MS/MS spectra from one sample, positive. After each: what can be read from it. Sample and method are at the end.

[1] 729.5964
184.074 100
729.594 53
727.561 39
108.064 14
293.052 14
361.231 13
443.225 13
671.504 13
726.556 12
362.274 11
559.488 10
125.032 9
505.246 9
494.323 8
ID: Fragment formulas: 559.488 C33H68O4P+, 184.074 C5H15NO4P+. sphingomyelin; SM 36:2;O2; C41H81N2O6P; [M+H]+. Observed at 8.3 min.

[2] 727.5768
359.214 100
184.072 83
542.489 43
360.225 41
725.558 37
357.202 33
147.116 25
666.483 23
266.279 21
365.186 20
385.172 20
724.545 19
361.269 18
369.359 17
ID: SM 36:3;O2, C41H79N2O6P, [M+H]+; sphingomyelin by its class-specific fragments. Sum composition; the individual chains are not resolved. Observed at 8.7 min.

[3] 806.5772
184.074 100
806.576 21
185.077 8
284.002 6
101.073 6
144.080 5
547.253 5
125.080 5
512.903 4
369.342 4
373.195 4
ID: Fragments: 184.074 C5H15NO4P+, 144.080 C10H10N+. Lipid: PC 38:6 (C46H80NO8P, [M+H]+). Observed at 8.7 min.

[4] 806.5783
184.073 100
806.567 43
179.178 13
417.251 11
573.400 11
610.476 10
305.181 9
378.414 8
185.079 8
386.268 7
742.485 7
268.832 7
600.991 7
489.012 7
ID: Fragments: 184.073 C5H15NO4P+, 179.178 C13H23+. PC 38:6, C46H80NO8P, [M+H]+; phosphatidylcholine by its class-specific fragments. Sum composition; the individual chains are not resolved. Observed at 9.0 min.

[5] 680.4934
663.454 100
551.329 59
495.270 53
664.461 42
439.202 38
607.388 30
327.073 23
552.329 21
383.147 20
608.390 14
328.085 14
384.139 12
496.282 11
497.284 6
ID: Assigned ions: 663.454 C42H64O4P+, 551.329 C34H48O4P+, 495.270 C30H40O4P+, 439.202 C26H32O4P+. Ion formula C42H67NO4P+; adduct and structure open. Observed at 9.6 min.

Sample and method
Organism: Homo sapiens
Acquired on: maXis
Study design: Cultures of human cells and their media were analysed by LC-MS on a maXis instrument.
Preparation in this study: Extraction followed a lab SOP for saliva extraction; LC-MS/MS on a maXis instrument.
Method: maXis
Material: cell culture
Project: Human cell cultures
Repository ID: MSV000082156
